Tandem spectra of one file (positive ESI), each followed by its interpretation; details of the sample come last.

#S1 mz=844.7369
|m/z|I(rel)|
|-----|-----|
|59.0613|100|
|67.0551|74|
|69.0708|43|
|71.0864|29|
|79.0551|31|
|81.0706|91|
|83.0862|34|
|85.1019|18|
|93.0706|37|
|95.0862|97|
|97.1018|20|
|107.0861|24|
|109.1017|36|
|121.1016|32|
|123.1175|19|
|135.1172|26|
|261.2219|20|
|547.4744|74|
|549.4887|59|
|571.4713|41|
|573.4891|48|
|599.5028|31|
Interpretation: Level 3: TG 50:4 | C53H94O6 | [M+NH4]+. Sum composition; the individual chains are not resolved. RT 15.9 min.
Assigned peaks: 67.0551 = C5H7+ | 69.0708 = C5H9+ | 71.0864 = C5H11+ | 79.0551 = C6H7+ | 81.0706 = C6H9+ | 83.0862 = C6H11+ | 85.1019 = C6H13+ | 93.0706 = C7H9+ | 95.0862 = C7H11+ | 97.1018 = C7H13+ | 107.0861 = C8H11+ | 109.1017 = C8H13+ | 121.1016 = C9H13+ | 123.1175 = C9H15+ | 135.1172 = C10H15+ | 261.2219 = C18H29O+ | 547.4744 = C35H63O4+ | 549.4887 = C35H65O4+ | 571.4713 = C37H63O4+ | 573.4891 = C37H65O4+ | 599.5028 = C39H67O4+

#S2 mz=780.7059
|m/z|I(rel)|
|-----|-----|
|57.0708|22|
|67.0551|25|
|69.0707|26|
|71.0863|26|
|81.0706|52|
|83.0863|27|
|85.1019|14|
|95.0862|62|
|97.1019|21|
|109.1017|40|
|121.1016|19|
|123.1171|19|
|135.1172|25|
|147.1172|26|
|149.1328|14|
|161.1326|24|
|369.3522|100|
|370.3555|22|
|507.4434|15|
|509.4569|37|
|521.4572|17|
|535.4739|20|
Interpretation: triacylglycerol; TG 45:1; C48H90O6; [M+NH4]+. RT 16.0 min.
Assigned peaks: 57.0708 = C4H9+ | 67.0551 = C5H7+ | 69.0707 = C5H9+ | 71.0863 = C5H11+ | 81.0706 = C6H9+ | 83.0863 = C6H11+ | 85.1019 = C6H13+ | 95.0862 = C7H11+ | 97.1019 = C7H13+ | 109.1017 = C8H13+ | 121.1016 = C9H13+ | 123.1171 = C9H15+ | 135.1172 = C10H15+ | 147.1172 = C11H15+ | 149.1328 = C11H17+ | 161.1326 = C12H17+ | 369.3522 = C27H45+ | 507.4434 = C32H59O4+ | 509.4569 = C32H61O4+ | 521.4572 = C33H61O4+ | 535.4739 = C34H63O4+

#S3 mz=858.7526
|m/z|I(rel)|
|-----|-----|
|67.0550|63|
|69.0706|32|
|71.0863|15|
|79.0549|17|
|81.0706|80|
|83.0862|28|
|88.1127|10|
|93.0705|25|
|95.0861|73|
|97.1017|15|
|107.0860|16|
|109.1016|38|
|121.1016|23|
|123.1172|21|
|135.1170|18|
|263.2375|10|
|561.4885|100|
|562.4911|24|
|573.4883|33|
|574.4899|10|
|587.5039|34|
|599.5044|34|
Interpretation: Level 3: TG 51:4 | C54H96O6 | [M+NH4]+. Sum composition; the individual chains are not resolved. RT 16.0 min.
Assigned peaks: 67.0550 = C5H7+ | 69.0706 = C5H9+ | 71.0863 = C5H11+ | 79.0549 = C6H7+ | 81.0706 = C6H9+ | 83.0862 = C6H11+ | 88.1127 = C5H14N+ | 93.0705 = C7H9+ | 95.0861 = C7H11+ | 97.1017 = C7H13+ | 107.0860 = C8H11+ | 109.1016 = C8H13+ | 121.1016 = C9H13+ | 123.1172 = C9H15+ | 135.1170 = C10H15+ | 263.2375 = C18H31O+ | 561.4885 = C36H65O4+ | 573.4883 = C37H65O4+ | 587.5039 = C38H67O4+ | 599.5044 = C39H67O4+

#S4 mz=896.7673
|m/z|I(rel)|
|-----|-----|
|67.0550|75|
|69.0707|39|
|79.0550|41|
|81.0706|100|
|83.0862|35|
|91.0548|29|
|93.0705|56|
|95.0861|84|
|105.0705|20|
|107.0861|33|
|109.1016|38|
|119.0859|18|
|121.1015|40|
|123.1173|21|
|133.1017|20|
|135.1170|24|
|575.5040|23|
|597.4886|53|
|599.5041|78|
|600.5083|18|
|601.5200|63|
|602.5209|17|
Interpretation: Level 3: TG 54:6 | C57H98O6 | [M+NH4]+. RT 16.0 min.
Assigned peaks: 67.0550 = C5H7+ | 69.0707 = C5H9+ | 79.0550 = C6H7+ | 81.0706 = C6H9+ | 83.0862 = C6H11+ | 91.0548 = C7H7+ | 93.0705 = C7H9+ | 95.0861 = C7H11+ | 105.0705 = C8H9+ | 107.0861 = C8H11+ | 109.1016 = C8H13+ | 119.0859 = C9H11+ | 121.1015 = C9H13+ | 123.1173 = C9H15+ | 133.1017 = C10H13+ | 135.1170 = C10H15+ | 575.5040 = C37H67O4+ | 597.4886 = C39H65O4+ | 599.5041 = C39H67O4+ | 601.5200 = C39H69O4+

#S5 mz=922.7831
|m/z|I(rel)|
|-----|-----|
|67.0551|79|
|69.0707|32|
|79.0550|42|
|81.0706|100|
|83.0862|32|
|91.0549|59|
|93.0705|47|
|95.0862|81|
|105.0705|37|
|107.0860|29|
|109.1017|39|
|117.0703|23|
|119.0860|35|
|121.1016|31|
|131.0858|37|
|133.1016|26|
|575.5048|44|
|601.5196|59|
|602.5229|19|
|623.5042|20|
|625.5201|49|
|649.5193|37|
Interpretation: [M+NH4]+ of TG 56:7, C59H100O6 (rule-based lipid annotation). RT 16.1 min.
Assigned peaks: 67.0551 = C5H7+ | 69.0707 = C5H9+ | 79.0550 = C6H7+ | 81.0706 = C6H9+ | 83.0862 = C6H11+ | 91.0549 = C7H7+ | 93.0705 = C7H9+ | 95.0862 = C7H11+ | 105.0705 = C8H9+ | 107.0860 = C8H11+ | 109.1017 = C8H13+ | 117.0703 = C9H9+ | 119.0860 = C9H11+ | 121.1016 = C9H13+ | 131.0858 = C10H11+ | 133.1016 = C10H13+ | 575.5048 = C37H67O4+ | 601.5196 = C39H69O4+ | 623.5042 = C41H67O4+ | 625.5201 = C41H69O4+ | 649.5193 = C43H69O4+

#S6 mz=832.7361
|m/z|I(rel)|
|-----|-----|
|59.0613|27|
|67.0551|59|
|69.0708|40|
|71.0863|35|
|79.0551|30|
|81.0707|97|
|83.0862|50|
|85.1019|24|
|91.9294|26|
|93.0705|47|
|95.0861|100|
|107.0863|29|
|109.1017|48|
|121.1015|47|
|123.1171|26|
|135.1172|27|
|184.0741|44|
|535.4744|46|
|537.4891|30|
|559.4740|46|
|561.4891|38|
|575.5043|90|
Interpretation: [M+NH4]+ of TG 49:3, C52H94O6 (rule-based lipid annotation). Only the total of carbons and double bonds is known. RT 16.1 min.
Assigned peaks: 67.0551 = C5H7+ | 69.0708 = C5H9+ | 71.0863 = C5H11+ | 79.0551 = C6H7+ | 81.0707 = C6H9+ | 83.0862 = C6H11+ | 85.1019 = C6H13+ | 93.0705 = C7H9+ | 95.0861 = C7H11+ | 107.0863 = C8H11+ | 109.1017 = C8H13+ | 121.1015 = C9H13+ | 123.1171 = C9H15+ | 135.1172 = C10H15+ | 535.4744 = C34H63O4+ | 537.4891 = C34H65O4+ | 559.4740 = C36H63O4+ | 561.4891 = C36H65O4+ | 575.5043 = C37H67O4+

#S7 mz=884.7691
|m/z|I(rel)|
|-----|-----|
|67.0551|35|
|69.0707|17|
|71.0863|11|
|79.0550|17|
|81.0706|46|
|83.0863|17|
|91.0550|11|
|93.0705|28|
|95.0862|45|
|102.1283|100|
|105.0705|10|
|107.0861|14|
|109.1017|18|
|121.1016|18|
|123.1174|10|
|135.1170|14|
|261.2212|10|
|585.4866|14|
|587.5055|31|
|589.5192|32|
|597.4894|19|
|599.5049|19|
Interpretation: Composition C56H102NO6+; not identified further. Likely class: Glycerolipids. Confidence 1.00. RT 16.2 min.
Assigned peaks: 67.0551 = C5H7+ | 69.0707 = C5H9+ | 71.0863 = C5H11+ | 79.0550 = C6H7+ | 81.0706 = C6H9+ | 83.0863 = C6H11+ | 91.0550 = C7H7+ | 93.0705 = C7H9+ | 95.0862 = C7H11+ | 105.0705 = C8H9+ | 107.0861 = C8H11+ | 109.1017 = C8H13+ | 121.1016 = C9H13+ | 123.1174 = C9H15+ | 135.1170 = C10H15+ | 261.2212 = C18H29O+ | 585.4866 = C38H65O4+ | 587.5055 = C38H67O4+ | 589.5192 = C38H69O4+ | 597.4894 = C39H65O4+ | 599.5049 = C39H67O4+

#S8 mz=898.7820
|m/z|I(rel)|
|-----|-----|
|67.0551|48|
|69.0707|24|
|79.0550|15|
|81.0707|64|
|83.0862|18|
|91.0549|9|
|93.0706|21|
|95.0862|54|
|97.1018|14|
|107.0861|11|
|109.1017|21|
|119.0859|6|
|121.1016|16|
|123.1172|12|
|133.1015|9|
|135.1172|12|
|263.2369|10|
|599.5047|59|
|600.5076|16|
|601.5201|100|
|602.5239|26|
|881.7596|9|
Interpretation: Level 3: TG 54:5 | C57H100O6 | [M+NH4]+. Only the total of carbons and double bonds is known. RT 16.2 min.
Assigned peaks: 67.0551 = C5H7+ | 69.0707 = C5H9+ | 79.0550 = C6H7+ | 81.0707 = C6H9+ | 83.0862 = C6H11+ | 91.0549 = C7H7+ | 93.0706 = C7H9+ | 95.0862 = C7H11+ | 97.1018 = C7H13+ | 107.0861 = C8H11+ | 109.1017 = C8H13+ | 119.0859 = C9H11+ | 121.1016 = C9H13+ | 123.1172 = C9H15+ | 133.1015 = C10H13+ | 135.1172 = C10H15+ | 263.2369 = C18H31O+ | 599.5047 = C39H67O4+ | 601.5201 = C39H69O4+ | 881.7596 = C57H101O6+

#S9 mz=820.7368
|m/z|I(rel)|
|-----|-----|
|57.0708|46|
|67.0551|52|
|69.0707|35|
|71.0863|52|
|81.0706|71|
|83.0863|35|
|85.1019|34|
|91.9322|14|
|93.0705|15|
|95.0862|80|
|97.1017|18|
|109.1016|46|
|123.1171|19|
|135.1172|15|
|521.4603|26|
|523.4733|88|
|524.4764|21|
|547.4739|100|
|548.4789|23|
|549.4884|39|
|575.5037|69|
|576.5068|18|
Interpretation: Level 3: TG 48:2 | C51H94O6 | [M+NH4]+. RT 16.2 min.
Assigned peaks: 57.0708 = C4H9+ | 67.0551 = C5H7+ | 69.0707 = C5H9+ | 71.0863 = C5H11+ | 81.0706 = C6H9+ | 83.0863 = C6H11+ | 85.1019 = C6H13+ | 93.0705 = C7H9+ | 95.0862 = C7H11+ | 97.1017 = C7H13+ | 109.1016 = C8H13+ | 123.1171 = C9H15+ | 135.1172 = C10H15+ | 521.4603 = C33H61O4+ | 523.4733 = C33H63O4+ | 547.4739 = C35H63O4+ | 549.4884 = C35H65O4+ | 575.5037 = C37H67O4+

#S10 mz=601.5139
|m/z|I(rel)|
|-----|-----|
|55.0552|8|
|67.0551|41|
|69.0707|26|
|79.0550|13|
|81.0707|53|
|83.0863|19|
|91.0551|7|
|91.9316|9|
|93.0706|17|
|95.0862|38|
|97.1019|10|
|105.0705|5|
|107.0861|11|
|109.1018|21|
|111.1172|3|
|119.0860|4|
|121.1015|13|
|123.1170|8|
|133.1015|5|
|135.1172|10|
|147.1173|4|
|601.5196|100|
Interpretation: Likely formula C39H70O5 ([M+H-H2O]+, ion C39H69O4+). Confidence 0.91. RT 16.2 min.
Assigned peaks: 55.0552 = C4H7+ | 67.0551 = C5H7+ | 69.0707 = C5H9+ | 79.0550 = C6H7+ | 81.0707 = C6H9+ | 83.0863 = C6H11+ | 91.0551 = C7H7+ | 93.0706 = C7H9+ | 95.0862 = C7H11+ | 97.1019 = C7H13+ | 105.0705 = C8H9+ | 107.0861 = C8H11+ | 109.1018 = C8H13+ | 111.1172 = C8H15+ | 119.0860 = C9H11+ | 121.1015 = C9H13+ | 123.1170 = C9H15+ | 133.1015 = C10H13+ | 135.1172 = C10H15+ | 147.1173 = C11H15+ | 601.5196 = precursor

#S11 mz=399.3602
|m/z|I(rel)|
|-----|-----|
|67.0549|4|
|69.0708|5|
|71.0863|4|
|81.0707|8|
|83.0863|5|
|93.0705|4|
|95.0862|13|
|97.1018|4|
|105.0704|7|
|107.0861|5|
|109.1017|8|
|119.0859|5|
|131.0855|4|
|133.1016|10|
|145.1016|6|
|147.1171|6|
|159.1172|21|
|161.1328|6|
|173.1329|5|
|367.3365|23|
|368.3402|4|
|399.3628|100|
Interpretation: Composition C28H47O+; not identified further. Confidence 0.99. RT 16.2 min.
Assigned peaks: 67.0549 = C5H7+ | 69.0708 = C5H9+ | 71.0863 = C5H11+ | 81.0707 = C6H9+ | 83.0863 = C6H11+ | 93.0705 = C7H9+ | 95.0862 = C7H11+ | 97.1018 = C7H13+ | 105.0704 = C8H9+ | 107.0861 = C8H11+ | 109.1017 = C8H13+ | 119.0859 = C9H11+ | 131.0855 = C10H11+ | 133.1016 = C10H13+ | 145.1016 = C11H13+ | 147.1171 = C11H15+ | 159.1172 = C12H15+ | 161.1328 = C12H17+ | 173.1329 = C13H17+ | 367.3365 = C27H43+ | 399.3628 = precursor

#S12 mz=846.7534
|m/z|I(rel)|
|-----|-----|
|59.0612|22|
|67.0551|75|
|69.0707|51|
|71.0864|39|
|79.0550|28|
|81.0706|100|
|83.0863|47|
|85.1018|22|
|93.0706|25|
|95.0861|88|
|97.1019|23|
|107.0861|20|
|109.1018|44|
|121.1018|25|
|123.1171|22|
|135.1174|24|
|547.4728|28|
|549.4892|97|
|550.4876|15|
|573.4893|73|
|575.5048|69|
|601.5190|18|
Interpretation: [M+NH4]+ of TG 50:3, C53H96O6 (rule-based lipid annotation). RT 16.2 min.
Assigned peaks: 67.0551 = C5H7+ | 69.0707 = C5H9+ | 71.0864 = C5H11+ | 79.0550 = C6H7+ | 81.0706 = C6H9+ | 83.0863 = C6H11+ | 85.1018 = C6H13+ | 93.0706 = C7H9+ | 95.0861 = C7H11+ | 97.1019 = C7H13+ | 107.0861 = C8H11+ | 109.1018 = C8H13+ | 121.1018 = C9H13+ | 123.1171 = C9H15+ | 135.1174 = C10H15+ | 547.4728 = C35H63O4+ | 549.4892 = C35H65O4+ | 550.4876 = C34H64NO4+ | 573.4893 = C37H65O4+ | 575.5048 = C37H67O4+ | 601.5190 = C39H69O4+

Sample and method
Organism: Homo sapiens
Acquired on: Q-Exactive
Preparation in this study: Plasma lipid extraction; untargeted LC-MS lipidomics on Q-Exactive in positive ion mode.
Material: plasma
Clinical group: early-stage lung cancer
Method: positive mode LC-MS, Q-Exactive
Project: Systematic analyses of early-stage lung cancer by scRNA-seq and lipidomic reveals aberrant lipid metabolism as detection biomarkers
